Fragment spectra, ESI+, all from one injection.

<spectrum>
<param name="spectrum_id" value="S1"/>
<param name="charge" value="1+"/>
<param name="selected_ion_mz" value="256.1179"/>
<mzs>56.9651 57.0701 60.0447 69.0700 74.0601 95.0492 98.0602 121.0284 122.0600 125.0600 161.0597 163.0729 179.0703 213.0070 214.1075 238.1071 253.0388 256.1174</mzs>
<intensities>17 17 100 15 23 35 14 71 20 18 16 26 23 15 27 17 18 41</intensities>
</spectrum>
Composition C12H18NO5+; not identified further. (p = 0.96). Observed at 2.1 min.
Annotated peaks: 256.1174: precursor; 238.1071: C12H16NO4+; 214.1075: C10H16NO4+; 179.0703: C10H11O3+; 161.0597: C10H9O2+; 125.0600: C7H9O2+; 122.0600: C7H8NO+; 121.0284: C7H5O2+; 98.0602: C5H8NO+; 95.0492: C6H7O+; 74.0601: C3H8NO+; 69.0700: C5H9+; 60.0447: C2H6NO+; 57.0701: C4H9+

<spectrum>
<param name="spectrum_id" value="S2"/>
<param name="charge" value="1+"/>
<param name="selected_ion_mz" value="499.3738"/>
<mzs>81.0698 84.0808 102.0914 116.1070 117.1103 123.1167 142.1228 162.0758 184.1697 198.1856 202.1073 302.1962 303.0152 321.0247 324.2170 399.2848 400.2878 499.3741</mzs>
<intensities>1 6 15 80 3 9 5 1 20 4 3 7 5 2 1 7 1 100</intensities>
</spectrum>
Ion C27H51N2O6+, likely [M+H]+ of C27H50N2O6; structure open. (p = 0.95). Observed at 2.1 min.
Annotated peaks: 499.3741: precursor; 399.2848: C21H39N2O5+; 302.1962: C15H28NO5+; 202.1073: C9H16NO4+; 198.1856: C12H24NO+; 184.1697: C11H22NO+; 142.1228: C8H16NO+; 123.1167: C9H15+; 116.1070: C6H14NO+; 102.0914: C5H12NO+; 84.0808: C5H10N+

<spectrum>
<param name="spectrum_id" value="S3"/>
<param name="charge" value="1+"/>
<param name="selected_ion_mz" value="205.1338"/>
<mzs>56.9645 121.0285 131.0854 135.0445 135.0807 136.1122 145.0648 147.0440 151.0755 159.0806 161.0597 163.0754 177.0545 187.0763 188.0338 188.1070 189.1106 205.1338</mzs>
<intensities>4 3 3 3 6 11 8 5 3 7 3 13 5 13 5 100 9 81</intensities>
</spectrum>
Composition C12H17N2O+; not identified further. (p = 0.99). Observed at 2.0 min.
Annotated peaks: 205.1338: precursor; 188.1070: C12H14NO+; 159.0806: C11H11O+; 145.0648: C10H9O+; 136.1122: C9H14N+; 135.0807: C9H11O+

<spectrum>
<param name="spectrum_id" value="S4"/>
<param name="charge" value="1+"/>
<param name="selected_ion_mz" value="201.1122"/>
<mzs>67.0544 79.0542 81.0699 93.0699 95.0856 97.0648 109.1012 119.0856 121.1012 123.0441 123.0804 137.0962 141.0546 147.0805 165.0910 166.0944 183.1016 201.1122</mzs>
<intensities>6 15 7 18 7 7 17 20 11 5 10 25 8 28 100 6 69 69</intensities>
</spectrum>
Ion C10H17O4+, likely [M+H]+ of C10H16O4; structure open. (p = 0.92). Observed at 1.9 min.
Annotated peaks: 201.1122: precursor; 183.1016: C10H15O3+; 165.0910: C10H13O2+; 147.0805: C10H11O+; 141.0546: C7H9O3+; 137.0962: C9H13O+; 123.0804: C8H11O+; 123.0441: C7H7O2+; 121.1012: C9H13+; 119.0856: C9H11+; 109.1012: C8H13+; 97.0648: C6H9O+; 95.0856: C7H11+; 93.0699: C7H9+; 81.0699: C6H9+; 79.0542: C6H7+; 67.0544: C5H7+

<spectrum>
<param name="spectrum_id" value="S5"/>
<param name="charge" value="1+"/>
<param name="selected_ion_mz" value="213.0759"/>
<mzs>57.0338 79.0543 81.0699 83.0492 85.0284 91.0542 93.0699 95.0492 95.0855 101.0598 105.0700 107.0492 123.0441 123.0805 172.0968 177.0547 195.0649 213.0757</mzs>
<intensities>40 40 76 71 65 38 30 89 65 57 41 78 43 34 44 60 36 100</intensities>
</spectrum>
Composition C10H13O5+; not identified further. (p = 0.93). Observed at 1.9 min.
Annotated peaks: 213.0757: precursor; 195.0649: C10H11O4+; 177.0547: C10H9O3+; 123.0805: C8H11O+; 123.0441: C7H7O2+; 107.0492: C7H7O+; 105.0700: C8H9+; 101.0598: C5H9O2+; 95.0855: C7H11+; 95.0492: C6H7O+; 93.0699: C7H9+; 91.0542: C7H7+; 85.0284: C4H5O2+; 83.0492: C5H7O+; 81.0699: C6H9+; 79.0543: C6H7+; 57.0338: C3H5O+

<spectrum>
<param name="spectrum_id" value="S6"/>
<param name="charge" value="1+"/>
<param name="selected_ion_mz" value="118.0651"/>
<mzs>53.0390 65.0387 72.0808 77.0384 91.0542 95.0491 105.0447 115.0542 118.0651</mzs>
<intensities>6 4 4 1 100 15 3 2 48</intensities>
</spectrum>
Composition C8H8N+; not identified further. (p = 1.00). Observed at 2.2 min.
Annotated peaks: 118.0651: precursor; 91.0542: C7H7+; 65.0387: C5H5+; 53.0390: C4H5+

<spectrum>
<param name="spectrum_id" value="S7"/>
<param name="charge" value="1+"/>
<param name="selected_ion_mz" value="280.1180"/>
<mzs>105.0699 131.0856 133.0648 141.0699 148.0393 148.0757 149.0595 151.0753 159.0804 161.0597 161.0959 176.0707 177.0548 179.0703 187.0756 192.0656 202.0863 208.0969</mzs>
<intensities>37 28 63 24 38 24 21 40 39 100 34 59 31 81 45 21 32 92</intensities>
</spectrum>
Composition C14H18NO5+; not identified further. (p = 0.99). Observed at 2.2 min.
Candidates, with the chance of each: C=C1C(O)C2(C(=O)N1OC)C(=CCC)C=CC(=O)C2O as [M+H]+ (0.32); CCC=C1C=CC(=O)C(O)C12C(=O)N(OC)C1(C)OC21 as [M+H]+ (0.08); CC=CC1C=CC(=O)C(O)C12C(=O)N(OC)C(C)(O)C2O as [M+H-H2O]+ (0.04); other (0.56)
Annotated peaks: 208.0969: C11H14NO3+; 202.0863: C12H12NO2+; 192.0656: C10H10NO3+; 187.0756: C12H11O2+; 179.0703: C10H11O3+; 177.0548: C10H9O3+; 176.0707: C10H10NO2+; 161.0959: C11H13O+; 161.0597: C10H9O2+; 159.0804: C11H11O+; 151.0753: C9H11O2+; 149.0595: C9H9O2+; 148.0757: C9H10NO+; 148.0393: C8H6NO2+; 141.0699: C11H9+; 133.0648: C9H9O+; 131.0856: C10H11+; 105.0699: C8H9+

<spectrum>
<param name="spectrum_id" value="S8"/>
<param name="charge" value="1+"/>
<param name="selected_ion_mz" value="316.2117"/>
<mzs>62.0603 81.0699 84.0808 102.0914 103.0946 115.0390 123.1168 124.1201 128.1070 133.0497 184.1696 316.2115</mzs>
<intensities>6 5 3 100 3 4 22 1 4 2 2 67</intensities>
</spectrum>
Ion C16H30NO5+, likely [M+H]+ of C16H29NO5; structure open. (p = 0.92). Observed at 2.2 min.
Candidates for C16H29NO5 [M+H]+, with the chance of each: COC(=O)CCC(=O)OCCN1C(C)(C)CC(O)CC1(C)C (0.11); CC1(C)CC(OC(=O)CCCC(=O)O)CC(C)(C)N1CCO (in silico) (0.03); COC(=O)CCC(=O)OC1CC(C)(C)N(CCO)C(C)(C)C1 (in silico) (0.03); other (0.83)
Annotated peaks: 316.2115: precursor; 123.1168: C9H15+; 102.0914: C5H12NO+; 81.0699: C6H9+; 62.0603: C2H8NO+

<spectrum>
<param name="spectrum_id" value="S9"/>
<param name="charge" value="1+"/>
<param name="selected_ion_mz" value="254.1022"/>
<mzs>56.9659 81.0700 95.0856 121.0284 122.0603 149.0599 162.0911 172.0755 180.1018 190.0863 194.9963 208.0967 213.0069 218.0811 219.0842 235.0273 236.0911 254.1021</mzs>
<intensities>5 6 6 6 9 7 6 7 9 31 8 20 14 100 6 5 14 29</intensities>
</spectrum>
Composition C12H16NO5+; not identified further. (p = 1.00). Observed at 1.9 min.
Annotated peaks: 254.1021: precursor; 236.0911: C12H14NO4+; 218.0811: C12H12NO3+; 208.0967: C11H14NO3+; 190.0863: C11H12NO2+; 180.1018: C10H14NO2+; 172.0755: C11H10NO+; 162.0911: C10H12NO+; 149.0599: C9H9O2+; 122.0603: C7H8NO+; 121.0284: C7H5O2+; 95.0856: C7H11+; 81.0700: C6H9+

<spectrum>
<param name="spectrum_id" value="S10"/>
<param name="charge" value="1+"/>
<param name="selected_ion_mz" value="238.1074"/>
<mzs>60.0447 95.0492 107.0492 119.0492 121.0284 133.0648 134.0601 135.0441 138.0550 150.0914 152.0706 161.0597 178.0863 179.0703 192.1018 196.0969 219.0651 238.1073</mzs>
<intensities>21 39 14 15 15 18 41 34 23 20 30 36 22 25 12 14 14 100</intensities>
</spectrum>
Composition C12H16NO4+; not identified further. (p = 0.99). Observed at 2.1 min.
Annotated peaks: 238.1073: precursor; 196.0969: C10H14NO3+; 192.1018: C11H14NO2+; 179.0703: C10H11O3+; 178.0863: C10H12NO2+; 161.0597: C10H9O2+; 152.0706: C8H10NO2+; 150.0914: C9H12NO+; 138.0550: C7H8NO2+; 135.0441: C8H7O2+; 134.0601: C8H8NO+; 133.0648: C9H9O+; 121.0284: C7H5O2+; 119.0492: C8H7O+; 107.0492: C7H7O+; 95.0492: C6H7O+; 60.0447: C2H6NO+

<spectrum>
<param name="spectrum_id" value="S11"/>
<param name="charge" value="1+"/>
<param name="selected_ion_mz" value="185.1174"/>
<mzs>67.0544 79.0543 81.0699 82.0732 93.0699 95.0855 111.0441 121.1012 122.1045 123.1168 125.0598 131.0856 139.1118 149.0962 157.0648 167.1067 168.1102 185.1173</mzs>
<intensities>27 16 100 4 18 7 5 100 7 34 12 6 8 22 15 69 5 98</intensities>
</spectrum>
Ion C10H17O3+, likely [M+H]+ of C10H16O3; structure open. (p = 0.94). Observed at 1.8 min.
Annotated peaks: 185.1173: precursor; 167.1067: C10H15O2+; 149.0962: C10H13O+; 139.1118: C9H15O+; 131.0856: C10H11+; 125.0598: C7H9O2+; 123.1168: C9H15+; 121.1012: C9H13+; 111.0441: C6H7O2+; 95.0855: C7H11+; 93.0699: C7H9+; 81.0699: C6H9+; 79.0543: C6H7+; 67.0544: C5H7+

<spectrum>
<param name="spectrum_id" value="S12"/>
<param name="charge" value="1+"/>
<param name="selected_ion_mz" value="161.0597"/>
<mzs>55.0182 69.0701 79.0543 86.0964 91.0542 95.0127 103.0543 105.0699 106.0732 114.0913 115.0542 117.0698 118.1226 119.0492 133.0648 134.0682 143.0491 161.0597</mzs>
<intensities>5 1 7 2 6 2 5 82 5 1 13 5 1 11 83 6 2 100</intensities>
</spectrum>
Composition C10H9O2+; not identified further. (p = 1.00). Observed at 2.0 min.
Annotated peaks: 161.0597: precursor; 133.0648: C9H9O+; 119.0492: C8H7O+; 117.0698: C9H9+; 115.0542: C9H7+; 105.0699: C8H9+; 103.0543: C8H7+; 91.0542: C7H7+; 79.0543: C6H7+; 55.0182: C3H3O+

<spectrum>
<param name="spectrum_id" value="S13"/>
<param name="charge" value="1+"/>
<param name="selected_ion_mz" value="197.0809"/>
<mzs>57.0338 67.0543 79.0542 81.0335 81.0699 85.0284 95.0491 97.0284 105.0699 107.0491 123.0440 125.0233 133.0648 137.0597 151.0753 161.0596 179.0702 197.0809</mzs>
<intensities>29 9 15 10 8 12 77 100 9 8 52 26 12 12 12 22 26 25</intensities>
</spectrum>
Composition C10H13O4+; not identified further. (p = 1.00). Observed at 2.1 min.
Annotated peaks: 197.0809: precursor; 179.0702: C10H11O3+; 161.0596: C10H9O2+; 151.0753: C9H11O2+; 137.0597: C8H9O2+; 133.0648: C9H9O+; 125.0233: C6H5O3+; 123.0440: C7H7O2+; 107.0491: C7H7O+; 105.0699: C8H9+; 97.0284: C5H5O2+; 95.0491: C6H7O+; 85.0284: C4H5O2+; 81.0699: C6H9+; 81.0335: C5H5O+; 79.0542: C6H7+; 67.0543: C5H7+; 57.0338: C3H5O+

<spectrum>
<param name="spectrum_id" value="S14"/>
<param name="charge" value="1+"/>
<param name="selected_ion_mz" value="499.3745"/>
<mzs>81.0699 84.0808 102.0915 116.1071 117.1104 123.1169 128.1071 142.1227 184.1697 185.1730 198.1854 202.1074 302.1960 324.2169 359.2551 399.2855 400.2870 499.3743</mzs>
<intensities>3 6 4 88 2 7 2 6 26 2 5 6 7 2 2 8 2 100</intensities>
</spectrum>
Ion C27H51N2O6+, likely [M+H]+ of C27H50N2O6; structure open. (p = 0.94). Observed at 1.8 min.
Annotated peaks: 499.3743: precursor; 399.2855: C21H39N2O5+; 302.1960: C15H28NO5+; 202.1074: C9H16NO4+; 198.1854: C12H24NO+; 184.1697: C11H22NO+; 142.1227: C8H16NO+; 123.1169: C9H15+; 116.1071: C6H14NO+; 102.0915: C5H12NO+; 84.0808: C5H10N+

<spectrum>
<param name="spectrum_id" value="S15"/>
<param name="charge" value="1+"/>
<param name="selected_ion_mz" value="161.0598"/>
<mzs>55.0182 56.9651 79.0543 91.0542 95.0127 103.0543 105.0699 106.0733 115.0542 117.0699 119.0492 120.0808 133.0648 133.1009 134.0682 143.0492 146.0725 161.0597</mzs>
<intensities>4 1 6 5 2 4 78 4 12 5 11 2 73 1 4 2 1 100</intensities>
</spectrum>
Composition C10H9O2+; not identified further. (p = 1.00). Observed at 2.2 min.
Annotated peaks: 161.0597: precursor; 133.0648: C9H9O+; 119.0492: C8H7O+; 117.0699: C9H9+; 115.0542: C9H7+; 105.0699: C8H9+; 103.0543: C8H7+; 91.0542: C7H7+; 79.0543: C6H7+; 55.0182: C3H3O+

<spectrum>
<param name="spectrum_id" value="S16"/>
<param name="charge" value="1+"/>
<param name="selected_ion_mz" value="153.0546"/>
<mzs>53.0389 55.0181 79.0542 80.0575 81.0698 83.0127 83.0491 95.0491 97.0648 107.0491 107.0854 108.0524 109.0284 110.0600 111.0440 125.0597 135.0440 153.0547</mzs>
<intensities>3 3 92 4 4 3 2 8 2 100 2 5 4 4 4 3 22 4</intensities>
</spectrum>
Composition C8H9O3+; not identified further. (p = 1.00). Observed at 2.0 min.
Annotated peaks: 153.0547: precursor; 135.0440: C8H7O2+; 109.0284: C6H5O2+; 107.0491: C7H7O+; 95.0491: C6H7O+; 81.0698: C6H9+; 79.0542: C6H7+

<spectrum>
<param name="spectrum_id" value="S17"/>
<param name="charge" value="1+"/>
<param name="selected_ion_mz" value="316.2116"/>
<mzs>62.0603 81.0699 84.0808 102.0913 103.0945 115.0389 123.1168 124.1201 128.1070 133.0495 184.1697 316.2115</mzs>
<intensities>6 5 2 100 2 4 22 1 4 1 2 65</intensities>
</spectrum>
Composition C16H30NO5+; not identified further. Likely class: Fatty Acyls. (p = 0.96). Observed at 2.0 min.
Annotated peaks: 316.2115: precursor; 123.1168: C9H15+; 102.0913: C5H12NO+; 81.0699: C6H9+; 62.0603: C2H8NO+

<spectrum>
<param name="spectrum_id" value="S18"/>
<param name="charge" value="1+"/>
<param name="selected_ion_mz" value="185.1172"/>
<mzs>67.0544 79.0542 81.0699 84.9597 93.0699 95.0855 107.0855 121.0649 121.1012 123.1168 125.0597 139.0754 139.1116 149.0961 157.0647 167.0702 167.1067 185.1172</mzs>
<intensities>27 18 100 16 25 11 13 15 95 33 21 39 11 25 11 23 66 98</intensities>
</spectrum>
Ion C10H17O3+, likely [M+H]+ of C10H16O3; structure open. (p = 0.92). Observed at 2.2 min.
Annotated peaks: 185.1172: precursor; 167.1067: C10H15O2+; 149.0961: C10H13O+; 139.1116: C9H15O+; 139.0754: C8H11O2+; 125.0597: C7H9O2+; 123.1168: C9H15+; 121.1012: C9H13+; 121.0649: C8H9O+; 107.0855: C8H11+; 95.0855: C7H11+; 93.0699: C7H9+; 81.0699: C6H9+; 79.0542: C6H7+; 67.0544: C5H7+

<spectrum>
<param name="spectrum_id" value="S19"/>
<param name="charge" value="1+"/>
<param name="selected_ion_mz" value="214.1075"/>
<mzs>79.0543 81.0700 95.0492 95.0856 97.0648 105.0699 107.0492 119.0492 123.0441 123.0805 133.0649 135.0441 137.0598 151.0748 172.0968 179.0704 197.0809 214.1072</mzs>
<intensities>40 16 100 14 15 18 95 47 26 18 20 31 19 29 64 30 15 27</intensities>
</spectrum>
Composition C10H16NO4+; not identified further. (p = 1.00). Observed at 2.2 min.
Annotated peaks: 214.1072: precursor; 197.0809: C10H13O4+; 179.0704: C10H11O3+; 172.0968: C8H14NO3+; 151.0748: C9H11O2+; 137.0598: C8H9O2+; 135.0441: C8H7O2+; 133.0649: C9H9O+; 123.0805: C8H11O+; 123.0441: C7H7O2+; 119.0492: C8H7O+; 107.0492: C7H7O+; 105.0699: C8H9+; 97.0648: C6H9O+; 95.0856: C7H11+; 95.0492: C6H7O+; 81.0700: C6H9+; 79.0543: C6H7+

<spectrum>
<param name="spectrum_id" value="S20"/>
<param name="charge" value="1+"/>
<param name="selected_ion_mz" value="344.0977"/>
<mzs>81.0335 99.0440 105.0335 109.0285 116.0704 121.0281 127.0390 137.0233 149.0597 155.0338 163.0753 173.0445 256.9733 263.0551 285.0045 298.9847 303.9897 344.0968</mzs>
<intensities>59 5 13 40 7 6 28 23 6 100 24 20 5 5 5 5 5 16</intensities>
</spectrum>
Ion formula probably C14H18NO9+. (p = 0.86). Observed at 2.0 min.
Annotated peaks: 344.0968: precursor; 263.0551: C13H11O6+; 173.0445: C7H9O5+; 163.0753: C10H11O2+; 155.0338: C7H7O4+; 149.0597: C9H9O2+; 137.0233: C7H5O3+; 127.0390: C6H7O3+; 121.0281: C7H5O2+; 109.0285: C6H5O2+; 105.0335: C7H5O+; 99.0440: C5H7O2+; 81.0335: C5H5O+

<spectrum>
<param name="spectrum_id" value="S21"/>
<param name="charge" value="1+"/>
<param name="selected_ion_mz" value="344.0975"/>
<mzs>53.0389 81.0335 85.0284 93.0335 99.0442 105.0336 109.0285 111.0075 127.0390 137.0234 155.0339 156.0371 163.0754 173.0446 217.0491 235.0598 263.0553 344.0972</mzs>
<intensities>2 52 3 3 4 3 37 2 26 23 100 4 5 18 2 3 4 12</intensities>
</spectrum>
Composition C14H18NO9+; not identified further. (p = 0.98). Observed at 2.1 min.
Annotated peaks: 344.0972: precursor; 263.0553: C13H11O6+; 173.0446: C7H9O5+; 163.0754: C10H11O2+; 155.0339: C7H7O4+; 137.0234: C7H5O3+; 127.0390: C6H7O3+; 109.0285: C6H5O2+; 81.0335: C5H5O+

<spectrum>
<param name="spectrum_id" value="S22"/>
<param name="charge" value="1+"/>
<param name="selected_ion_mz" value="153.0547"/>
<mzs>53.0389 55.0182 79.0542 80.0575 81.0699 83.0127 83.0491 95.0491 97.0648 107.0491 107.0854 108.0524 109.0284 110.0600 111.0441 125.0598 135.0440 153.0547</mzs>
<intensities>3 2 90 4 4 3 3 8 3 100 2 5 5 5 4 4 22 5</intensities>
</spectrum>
Ion C8H9O3+, likely [M+H]+ of C8H8O3; structure open. (p = 0.96). Observed at 2.2 min.
Candidates for C8H8O3 [M+H]+, with the chance of each: 6,8a-dihydro-4aH-pyrano[3,2-b]pyran-2-one, O=C1C=CC2OCC=CC2O1 (0.06); CC1OC1C=C1C=CC(=O)O1 (in silico) (0.06); 5-[(E)-4-hydroxybut-2-enylidene]furan-2-one, O=C1C=CC(=CC=CCO)O1 (0.03); other (0.85)
Annotated peaks: 153.0547: precursor; 135.0440: C8H7O2+; 111.0441: C6H7O2+; 109.0284: C6H5O2+; 107.0491: C7H7O+; 95.0491: C6H7O+; 81.0699: C6H9+; 79.0542: C6H7+

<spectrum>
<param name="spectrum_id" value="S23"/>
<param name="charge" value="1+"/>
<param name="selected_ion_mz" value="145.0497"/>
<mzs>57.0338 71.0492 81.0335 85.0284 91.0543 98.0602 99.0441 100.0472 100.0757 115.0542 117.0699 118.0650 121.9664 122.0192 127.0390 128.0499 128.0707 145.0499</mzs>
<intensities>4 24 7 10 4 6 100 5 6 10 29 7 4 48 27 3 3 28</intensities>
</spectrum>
Composition C6H9O4+; not identified further. (p = 1.00). Observed at 1.9 min.
Annotated peaks: 145.0499: precursor; 127.0390: C6H7O3+; 99.0441: C5H7O2+; 85.0284: C4H5O2+; 81.0335: C5H5O+; 71.0492: C4H7O+

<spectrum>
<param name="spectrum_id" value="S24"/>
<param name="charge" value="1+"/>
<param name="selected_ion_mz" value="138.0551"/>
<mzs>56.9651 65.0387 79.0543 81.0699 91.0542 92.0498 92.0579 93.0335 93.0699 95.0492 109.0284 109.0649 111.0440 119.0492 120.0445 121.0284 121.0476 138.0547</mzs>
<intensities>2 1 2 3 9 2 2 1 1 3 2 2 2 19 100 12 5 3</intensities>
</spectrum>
Composition C7H8NO2+; not identified further. (p = 1.00). Observed at 1.9 min.
Annotated peaks: 138.0547: precursor; 121.0284: C7H5O2+; 120.0445: C7H6NO+

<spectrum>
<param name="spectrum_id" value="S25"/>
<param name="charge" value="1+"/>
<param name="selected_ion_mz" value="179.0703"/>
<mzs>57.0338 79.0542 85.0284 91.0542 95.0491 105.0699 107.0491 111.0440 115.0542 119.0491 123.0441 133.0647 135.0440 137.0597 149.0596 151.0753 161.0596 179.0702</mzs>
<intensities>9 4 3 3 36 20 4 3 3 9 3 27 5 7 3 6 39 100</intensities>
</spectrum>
Composition C10H11O3+; not identified further. (p = 1.00). Observed at 2.1 min.
Annotated peaks: 179.0702: precursor; 161.0596: C10H9O2+; 151.0753: C9H11O2+; 149.0596: C9H9O2+; 137.0597: C8H9O2+; 135.0440: C8H7O2+; 133.0647: C9H9O+; 123.0441: C7H7O2+; 119.0491: C8H7O+; 115.0542: C9H7+; 111.0440: C6H7O2+; 107.0491: C7H7O+; 105.0699: C8H9+; 95.0491: C6H7O+; 91.0542: C7H7+; 85.0284: C4H5O2+; 79.0542: C6H7+; 57.0338: C3H5O+

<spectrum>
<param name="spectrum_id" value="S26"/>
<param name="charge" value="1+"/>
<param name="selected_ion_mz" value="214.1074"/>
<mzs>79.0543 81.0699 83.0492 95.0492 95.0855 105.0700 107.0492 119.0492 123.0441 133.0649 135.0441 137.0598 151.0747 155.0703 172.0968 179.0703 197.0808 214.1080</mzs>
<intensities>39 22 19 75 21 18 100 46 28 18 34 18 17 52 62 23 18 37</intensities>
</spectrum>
Composition C10H16NO4+; not identified further. (p = 1.00). Observed at 1.9 min.
Annotated peaks: 214.1080: precursor; 197.0808: C10H13O4+; 179.0703: C10H11O3+; 172.0968: C8H14NO3+; 155.0703: C8H11O3+; 151.0747: C9H11O2+; 137.0598: C8H9O2+; 135.0441: C8H7O2+; 133.0649: C9H9O+; 123.0441: C7H7O2+; 119.0492: C8H7O+; 107.0492: C7H7O+; 105.0700: C8H9+; 95.0855: C7H11+; 95.0492: C6H7O+; 83.0492: C5H7O+; 81.0699: C6H9+; 79.0543: C6H7+

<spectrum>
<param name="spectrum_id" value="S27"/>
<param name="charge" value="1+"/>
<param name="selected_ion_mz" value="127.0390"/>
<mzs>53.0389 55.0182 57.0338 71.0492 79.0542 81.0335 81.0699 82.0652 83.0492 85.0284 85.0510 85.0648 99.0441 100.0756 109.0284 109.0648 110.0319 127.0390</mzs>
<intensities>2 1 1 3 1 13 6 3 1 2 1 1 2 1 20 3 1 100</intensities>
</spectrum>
Composition C6H7O3+; not identified further. (p = 1.00). Observed at 2.0 min.
Annotated peaks: 127.0390: precursor; 109.0284: C6H5O2+; 99.0441: C5H7O2+; 85.0284: C4H5O2+; 83.0492: C5H7O+; 81.0335: C5H5O+; 71.0492: C4H7O+; 57.0338: C3H5O+; 55.0182: C3H3O+; 53.0389: C4H5+

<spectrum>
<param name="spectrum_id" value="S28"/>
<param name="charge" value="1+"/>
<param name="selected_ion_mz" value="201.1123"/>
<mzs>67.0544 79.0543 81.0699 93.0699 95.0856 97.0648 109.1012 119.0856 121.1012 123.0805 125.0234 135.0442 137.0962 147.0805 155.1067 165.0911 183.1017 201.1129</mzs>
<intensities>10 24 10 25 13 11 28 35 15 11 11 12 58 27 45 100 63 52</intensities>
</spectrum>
Composition C10H17O4+; not identified further. (p = 1.00). Observed at 2.2 min.
Annotated peaks: 201.1129: precursor; 183.1017: C10H15O3+; 165.0911: C10H13O2+; 155.1067: C9H15O2+; 147.0805: C10H11O+; 137.0962: C9H13O+; 135.0442: C8H7O2+; 123.0805: C8H11O+; 121.1012: C9H13+; 119.0856: C9H11+; 109.1012: C8H13+; 97.0648: C6H9O+; 95.0856: C7H11+; 93.0699: C7H9+; 81.0699: C6H9+; 79.0543: C6H7+; 67.0544: C5H7+

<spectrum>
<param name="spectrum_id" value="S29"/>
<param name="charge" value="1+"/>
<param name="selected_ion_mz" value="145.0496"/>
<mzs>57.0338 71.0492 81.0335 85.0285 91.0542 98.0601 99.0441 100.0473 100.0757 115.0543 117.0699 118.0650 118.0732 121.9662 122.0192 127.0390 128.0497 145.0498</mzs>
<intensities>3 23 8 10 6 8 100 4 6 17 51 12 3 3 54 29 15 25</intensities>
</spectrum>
Composition C6H9O4+; not identified further. (p = 1.00). Observed at 2.1 min.
Annotated peaks: 145.0498: precursor; 127.0390: C6H7O3+; 99.0441: C5H7O2+; 85.0285: C4H5O2+; 81.0335: C5H5O+; 71.0492: C4H7O+

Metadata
Instrument: Q Exactive
Study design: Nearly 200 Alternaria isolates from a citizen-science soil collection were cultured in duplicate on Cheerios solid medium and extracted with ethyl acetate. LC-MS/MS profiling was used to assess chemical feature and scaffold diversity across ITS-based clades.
Run type: pooled QC
Method: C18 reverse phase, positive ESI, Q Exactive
Study: Chemical and Genetic Fungal Diversity
MassIVE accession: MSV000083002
